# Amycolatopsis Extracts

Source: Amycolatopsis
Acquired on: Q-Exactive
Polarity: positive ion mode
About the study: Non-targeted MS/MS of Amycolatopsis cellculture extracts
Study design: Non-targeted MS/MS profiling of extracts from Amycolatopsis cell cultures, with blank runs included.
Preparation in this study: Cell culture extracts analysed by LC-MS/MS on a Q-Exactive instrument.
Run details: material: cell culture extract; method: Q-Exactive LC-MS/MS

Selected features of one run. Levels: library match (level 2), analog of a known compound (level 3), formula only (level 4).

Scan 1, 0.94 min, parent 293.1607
[83.0605, 15%] "C4H7N2+"
[95.0605, 8%] "C5H7N2+"
[122.0717, 2%]
[124.0877, 2%]
[134.0715, 6%] "C7H8N3+"
[136.0870, 9%] "C7H10N3+"
[137.1074, 12%] "C8H13N2+"
[139.1230, 19%] "C8H15N2+"
[149.0826, 2%]
[202.1345, 4%]
[204.1497, 3%]
[219.1606, 100%] "C12H19N4+ (C2H2O3 lost)"
[221.1763, 14%] "C12H21N4+ (C2O3 lost)"
[231.1606, 3%]
[247.1554, 60%] "C13H19N4O+ (CH2O2 lost)"
[265.1653, 7%] "C13H21N4O2+ (CO lost)"
[275.1503, 14%] "C14H19N4O2+ (H2O lost)"
[293.1593, 53%] "C14H21N4O3+ (precursor)"
Assignment: Ion formula C14H21N4O3+; adduct and structure open.
Candidates for C14H20N4O3 [M+H]+, with the chance of each: CC(C)CC1NC=CN(C(Cc2cnc[nH]2)C(=O)O)C1=O (in silico), p=0.10; other, p=0.90

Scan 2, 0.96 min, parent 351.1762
[85.0286, 11%] "C4H5O2+"
[85.0398, 2%]
[86.0966, 58%] "C5H12N+"
[97.0285, 5%] "C5H5O2+"
[108.0443, 5%] "C6H6NO+"
[127.0389, 5%] "C6H7O3+"
[132.1020, 100%] "C6H14NO2+"
[138.0546, 4%]
[143.1181, 51%] "C7H15N2O+"
[167.1177, 16%] "C9H15N2O+"
[171.1124, 8%] "C8H15N2O2+"
[174.1127, 5%] "C8H16NO3+"
[185.1285, 33%] "C9H17N2O2+"
[189.1234, 70%] "C8H17N2O3+"
[210.1120, 3%]
[213.1237, 7%] "C10H17N2O3+"
[221.1286, 16%] "C12H17N2O2+"
[231.1342, 98%] "C10H19N2O4+"
[267.1338, 48%] "C13H19N2O4+ (CH8O4 lost)"
[269.1500, 3%]
[297.1443, 4%] "C14H21N2O5+ (3 H2O lost)"
[301.1653, 10%]
[315.1549, 5%] "C14H23N2O6+ (2 H2O lost)"
Assignment: C14H27N2O8+; most likely C14H26N2O8 as [M+H]+. No structure assigned.

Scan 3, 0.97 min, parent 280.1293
[87.0554, 29%] "C3H7N2O+"
[91.0542, 14%] "C7H7+ benzyl/tropylium"
[103.0545, 4%] "C8H7+"
[120.0808, 43%] "C8H10N+ phenylalanine immonium"
[128.0706, 14%] "C6H10NO2+"
[130.0651, 5%] "C9H8N+"
[131.0492, 8%] "C9H7O+"
[149.0234, 4%] "C8H5O3+"
[149.0594, 5%] "C9H9O2+ (*C(Cc1ccccc1)C(=O)O)"
[150.0275, 5%]
[157.0650, 4%] "C11H9O+"
[166.0864, 28%] "C9H12NO2+ (*NC(Cc1ccccc1)C(=O)O)"
[172.0758, 8%] "C11H10NO+"
[175.0867, 55%] "C10H11N2O+"
[182.0602, 10%] "C12H8NO+ (CH10N2O3 lost)"
[200.0706, 100%] "C12H10NO2+ (CH8N2O2 lost)"
[203.0819, 6%] "C11H11N2O2+ (C2H7NO2 lost)"
[217.0973, 8%] "C12H13N2O2+ (CH5NO2 lost)"
[221.0923, 44%] "C11H13N2O3+ (*C(N)C(=O)NC(Cc1ccccc1)C(=O)O)"
[228.0658, 6%]
[234.1240, 9%] "C12H16N3O2+ (CH2O2 lost)"
[245.0918, 11%] "C13H13N2O3+ (H2O + NH3 lost)"
[246.0761, 60%]
[262.1189, 3%] "C13H16N3O3+ (H2O lost)"
[263.1027, 26%] "C13H15N2O4+ (NH3 lost)"
[280.1283, 6%] "C13H18N3O4+ (precursor)"
Assignment: [M+H]+ of asparaginyl-phenylalanine (C13H17N3O4); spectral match. NC(=O)CC(N)C(=O)NC(Cc1ccccc1)C(=O)O

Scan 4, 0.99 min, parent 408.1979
[85.0285, 7%] "C4H5O2+"
[86.0966, 22%] "C5H12N+"
[87.0554, 14%] "C3H7N2O+"
[96.0444, 16%] "C5H6NO+"
[97.0285, 5%] "C5H5O2+"
[110.0238, 8%] "C5H4NO2+"
[112.0394, 6%] "C5H6NO2+"
[126.0549, 2%]
[129.0658, 13%] "C5H9N2O2+"
[132.1021, 16%] "C6H14NO2+"
[141.1024, 21%] "C7H13N2O+"
[144.0658, 6%] "C6H10NO3+"
[155.1178, 6%] "C8H15N2O+"
[166.0864, 44%] "C9H12NO2+"
[183.1129, 28%] "C9H15N2O2+"
[187.1077, 28%] "C8H15N2O3+"
[199.1081, 5%] "C9H15N2O3+"
[200.1396, 14%] "C9H18N3O2+"
[211.1083, 10%] "C10H15N2O3+"
[212.0919, 73%] "C10H14NO4+"
[225.1238, 5%] "C11H17N2O3+"
[228.1343, 10%] "C10H18N3O3+"
[229.1184, 100%] "C10H17N2O4+"
[242.1490, 9%] "C11H20N3O3+"
[246.1449, 32%] "C10H20N3O4+"
[252.1355, 2%]
[253.1185, 8%]
[270.1460, 5%] "C12H20N3O4+"
[271.1287, 33%] "C12H19N2O5+"
[288.1551, 48%] "C12H22N3O5+"
[309.1457, 5%] "C15H21N2O5+ (CH9NO4 lost)"
[324.1569, 10%] "C15H22N3O5+ (CH8O4 lost)"
[326.1701, 3%]
[354.1671, 5%] "C16H24N3O6+ (3 H2O lost)"
[355.1491, 3%]
[372.1781, 5%] "C16H26N3O7+ (2 H2O lost)"
Assignment: C16H30N3O9+; most likely C16H29N3O9 as [M+H]+. No structure assigned.
Candidates for C16H29N3O9 [M+H]+, with the chance of each: CC(C)CC(NC(=O)C(N)CC(=O)NC1OC(CO)C(O)C(O)C1O)C(=O)O (in silico), p=0.11; CCC(C)C(NC(=O)C(N)CC(=O)NC1OC(CO)C(O)C(O)C1O)C(=O)O (in silico), p=0.04; other, p=0.85

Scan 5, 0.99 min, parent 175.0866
[111.0263, 2%]
[118.0652, 70%] "C8H8N+ (C2H3NO lost)"
[130.0652, 36%] "C9H8N+ (CH3NO lost)"
[138.0493, 2%]
[157.0762, 100%] "C10H9N2+ (H2O lost)"
[158.0602, 33%] "C10H8NO+ (NH3 lost)"
[175.0867, 16%] "C10H11N2O+ (precursor)"
Assignment: Ion formula C10H11N2O+; adduct and structure open.

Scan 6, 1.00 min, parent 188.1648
[84.0809, 3%]
[86.0966, 14%] "C5H12N+"
[132.1021, 3%]
[142.1591, 100%] "C9H20N+ (CH2O2 lost)"
[146.0600, 2%]
[170.1178, 2%]
[188.1646, 48%] "C10H22NO2+ (precursor)"
Assignment: C10H22NO2+; most likely C10H21NO2 as [M+H]+. No structure assigned. Likely class: Carboxylic acids and derivatives.

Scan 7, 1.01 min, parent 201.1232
[84.0810, 6%] "C5H10N+"
[85.0398, 3%]
[86.0966, 100%] "C5H12N+"
[87.0554, 17%] "C3H7N2O+"
[95.0856, 3%]
[105.0659, 3%]
[113.9639, 5%]
[114.0914, 11%] "C6H12NO+ (C3H5NO2 lost)"
[123.0805, 4%] "C8H11O+ (CH6N2O2 lost)"
[126.0913, 5%] "C7H12NO+ (C2H5NO2 lost)"
[127.0503, 3%]
[128.1070, 27%] "C7H14NO+ (C2H3NO2 lost)"
[131.9744, 5%]
[138.0916, 5%] "C8H12NO+ (CH5NO2 lost)"
[141.1023, 11%] "C7H13N2O+ (C2H4O2 lost)"
[153.1022, 4%]
[155.0702, 2%]
[155.1182, 12%] "C8H15N2O+ (CH2O2 lost)"
[155.9752, 5%]
[156.1021, 8%] "C8H14NO2+ (CH3NO lost)"
[158.0601, 3%]
[159.9698, 4%]
[171.1125, 2%]
[173.1286, 81%] "C8H17N2O2+ (CO lost)"
[177.9568, 4%]
[177.9796, 2%]
[183.1130, 18%] "C9H15N2O2+ (H2O lost)"
[184.1333, 2%]
[201.1234, 85%] "C9H17N2O3+ (precursor)"
Assignment: Ion formula C9H17N2O3+; adduct and structure open.

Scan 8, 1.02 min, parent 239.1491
[89.0598, 100%] "C4H9O2+"
[105.0335, 2%]
[133.0859, 47%] "C6H13O3+"
[151.0968, 3%]
[177.1123, 5%] "C8H17O4+ (C2H6O2 lost)"
[193.1059, 7%]
[193.1321, 3%]
[194.0812, 3%]
[195.1230, 3%]
[239.1478, 10%] "C10H23O6+ (precursor)"
Assignment: Ion formula C10H23O6+; adduct and structure open. Likely class: Organooxygen compounds. May be an in-source fragment.

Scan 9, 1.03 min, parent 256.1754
[84.9597, 2%]
[89.0598, 100%] "C4H9O2+ (*CCOCCO)"
[107.0703, 3%]
[133.0860, 78%] "C6H13O3+ (*CCOCCOCCO)"
[151.0965, 6%] "C6H15O4+ (*OCCOCCOCCO)"
[152.0277, 2%]
[166.0841, 4%]
[177.1123, 13%] "C8H17O4+ (*CCOCCOCCOCCO)"
[195.1226, 5%] "C8H19O5+ (*OCCOCCOCCOCCO)"
[228.1820, 2%]
[232.9291, 4%]
[238.1426, 5%]
[239.1490, 91%] "C10H23O6+ (NH3 lost)"
[250.9384, 2%]
Assignment: pentaethylene glycol, OCCOCCOCCOCCOCCO; C10H22O6, [M+NH4]+. No standard was run.
Candidates for C10H22O6 [M+NH4]+, with the chance of each: pentaethylene glycol, OCCOCCOCCOCCOCCO, p=0.91; other, p=0.09

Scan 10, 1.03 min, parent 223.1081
[120.0808, 100%] "C8H10N+ phenylalanine immonium"
[149.0597, 2%] "C9H9O2+ (*C(Cc1ccccc1)C(=O)O)"
[166.0864, 68%] "C9H12NO2+ (*NC(Cc1ccccc1)C(=O)O)"
[177.1023, 25%] "C10H13N2O+ (CH2O2 lost)"
[223.1088, 5%] "C11H15N2O3+ (precursor)"
Assignment: [M+H]+, C11H14N2O3, NCC(=O)NC(Cc1ccccc1)C(=O)O, Glycyl-L-phenylalanine [level 2]

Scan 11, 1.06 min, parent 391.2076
[86.0966, 10%] "C5H12N+"
[96.0446, 2%]
[98.0965, 3%]
[116.0707, 22%] "C5H10NO2+"
[128.1068, 4%]
[149.0235, 19%] "C8H5O3+"
[164.1071, 17%] "C10H14NO+"
[167.0344, 2%]
[184.0969, 6%] "C9H14NO3+"
[194.0816, 4%]
[194.1175, 6%] "C11H16NO2+"
[210.1126, 3%]
[212.1283, 14%] "C11H18NO3+"
[213.1362, 3%]
[229.1548, 20%] "C11H21N2O3+"
[230.1388, 83%] "C11H20NO4+"
[242.1023, 8%] "C11H16NO5+"
[248.1487, 6%] "C11H22NO5+"
[260.1127, 2%]
[307.1647, 81%] "C16H23N2O4+ (CH8O4 lost)"
[337.1762, 8%] "C17H25N2O5+ (3 H2O lost)"
[355.1868, 100%] "C17H27N2O6+ (2 H2O lost)"
[373.1973, 32%] "C17H29N2O7+ (H2O lost)"
[391.2072, 15%] "C17H31N2O8+ (precursor)"
Assignment: C17H31N2O8+; most likely C17H30N2O8 as [M+H]+. No structure assigned.
Candidates for C17H30N2O8 [M+H]+, with the chance of each: CC(C)CC(NCC(=O)C(O)C(O)C(O)CO)C(=O)N1CCCC1C(=O)O (in silico), p=0.15; other, p=0.85

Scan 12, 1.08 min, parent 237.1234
[120.0808, 73%] "C8H10N+"
[146.0600, 2%]
[149.0599, 2%]
[166.0864, 100%] "C9H12NO2+ (C3H5NO lost)"
[191.1177, 6%] "C11H15N2O+ (CH2O2 lost)"
[237.1233, 11%] "C12H17N2O3+ (precursor)"
Assignment: C12H17N2O3+; most likely C12H16N2O3 as [M+H]+. No structure assigned.
Candidates for C12H16N2O3 [M+H]+, with the chance of each: Ala-phe, CC(N)C(=O)NC(Cc1ccccc1)C(=O)O, p=0.31; other, p=0.69

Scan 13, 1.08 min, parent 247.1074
[102.0550, 8%] "C4H8NO2+"
[106.0501, 3%]
[114.0550, 3%]
[124.0871, 3%]
[130.0652, 9%] "C9H8N+"
[146.0600, 4%]
[147.0636, 4%]
[158.0602, 41%] "C10H8NO+ (C3H7NO2 lost)"
[160.0759, 9%] "C10H10NO+ (C3H5NO2 lost)"
[175.0866, 7%] "C10H11N2O+ (C3H4O2 lost)"
[188.0704, 4%]
[189.0742, 13%]
[201.1023, 100%] "C12H13N2O+ (CH2O2 lost)"
[247.1076, 92%] "C13H15N2O3+ (precursor)"
Assignment: C13H15N2O3+; most likely C13H14N2O3 as [M+H]+. No structure assigned. Likely class: Carboxylic acids and derivatives.

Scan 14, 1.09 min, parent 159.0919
[88.9685, 2%]
[90.9477, 3%]
[99.0804, 1%]
[107.9505, 3%]
[114.0914, 6%]
[114.9715, 1%]
[115.0542, 3%] "C9H7+ (CH4N2 lost)"
[117.0573, 2%]
[125.9611, 3%]
[128.9508, 16%]
[130.0652, 12%] "C9H8N+ (CH3N lost)"
[131.0685, 2%]
[132.0808, 56%] "C9H10N+ (HCN lost)"
[135.9455, 8%]
[142.0652, 9%] "C10H8N+ (NH3 lost)"
[146.9613, 10%]
[153.9560, 5%]
[159.0918, 100%] "C10H11N2+ (precursor)"
Assignment: Ion formula C10H11N2+; adduct and structure open.

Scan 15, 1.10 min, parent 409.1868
[144.0809, 3%]
[146.0601, 20%] "C9H8NO+"
[159.0918, 3%]
[188.0706, 100%] "C11H10NO2+"
[205.0973, 30%] "C11H13N2O2+"
[263.1476, 3%]
Assignment: Ion formula C22H25N4O4+; adduct and structure open. Likely class: Indoles and derivatives.
Candidates for C11H12N2O2 [2M+H]+, with the chance of each: Tryptophan, NC(Cc1c[nH]c2ccccc12)C(=O)O, p=0.30; other, p=0.70

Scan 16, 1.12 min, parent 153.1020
[107.0603, 2%]
[110.0839, 2%]
[123.0917, 45%] "C7H11N2+ (CH2O lost)"
[135.0917, 81%] "C8H11N2+ (H2O lost)"
[153.1023, 100%] "C8H13N2O+ (precursor)"
Assignment: C8H13N2O+; most likely C8H12N2O as [M+H]+. No structure assigned.
Candidates for C8H12N2O [M+H]+, with the chance of each: 2-(3,6-dimethylpyrazin-2-yl)ethanol, Cc1cnc(C)c(CCO)n1, p=0.30; 2-(5,6-dimethylpyrazin-2-yl)ethanol, Cc1ncc(CCO)nc1C, p=0.07; Cc1cnc(CCO)c(C)n1 (in silico), p=0.06; other, p=0.57

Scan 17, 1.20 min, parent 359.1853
[84.0810, 1%]
[86.0965, 10%] "C5H12N+"
[112.0869, 1%]
[113.8936, 1%]
[115.0868, 3%] "C5H11N2O+"
[129.1025, 2%] "C6H13N2O+"
[130.0649, 2%] "C9H8N+"
[132.1015, 1%]
[133.0604, 1%]
[138.0658, 1%]
[148.0759, 1%]
[155.0817, 6%] "C7H11N2O2+"
[157.0763, 3%] "C10H9N2+"
[167.0820, 10%] "C8H11N2O2+"
[168.0892, 5%] "C8H12N2O2+•"
[175.0863, 2%] "C10H11N2O+"
[183.9947, 1%]
[185.0712, 1%]
[185.1646, 1%]
[199.1805, 4%]
[203.0532, 2%]
[209.1037, 3%] "C9H13N4O2+"
[210.1111, 1%]
[227.1760, 1%]
[254.1292, 2%] "C15H16N3O+"
[255.1121, 2%] "C15H15N2O2+"
[272.1398, 3%] "C15H18N3O2+ (C2H5N3O lost)"
[281.1399, 4%] "C16H17N4O+ (CH6N2O2 lost)"
[282.1234, 25%] "C16H16N3O2+ (CH7N3O lost)"
[299.1495, 7%] "C16H19N4O2+ (CH4N2O lost)"
[300.1338, 36%] "C16H18N3O3+ (CH5N3 lost)"
[324.1445, 8%] "C17H18N5O2+ (H2O + NH3 lost)"
[331.9332, 1%]
[341.1729, 3%] "C17H21N6O2+ (H2O lost)"
[342.1566, 5%] "C17H20N5O3+ (NH3 lost)"
[359.1829, 100%] "C17H23N6O3+ (precursor)"
Assignment: C17H23N6O3+; most likely C17H22N6O3 as [M+H]+. No structure assigned.
Candidates for C17H22N6O3 [M+H]+, with the chance of each: NC(N)=NCCCC1NC(=O)C2CC3(O)c4ccccc4NC3N2C1=O, p=0.49; other, p=0.51

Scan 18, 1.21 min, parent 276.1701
[84.0822, 14%]
[86.0979, 2%]
[91.0556, 10%]
[97.0662, 4%]
[112.0771, 5%]
[116.0343, 3%]
[120.0808, 15%] "C8H10N+"
[127.0753, 4%] "C7H11O2+"
[129.1023, 7%] "C6H13N2O+"
[130.0653, 4%] "C9H8N+"
[132.1018, 3%]
[140.1438, 3%]
[172.0982, 3%]
[172.1332, 7%] "C9H18NO2+"
[175.0867, 19%] "C10H11N2O+"
[186.1283, 4%]
[186.1489, 9%]
[203.0812, 8%] "C11H11N2O2+ (C4H11N lost)"
[231.1495, 18%] "C14H19N2O+ (CH3NO lost)"
[231.1707, 2%]
[259.1440, 100%] "C15H19N2O2+ (NH3 lost)"
[276.1701, 68%] "C15H22N3O2+ (precursor)"
Assignment: Tentative composition C15H22N3O2+.
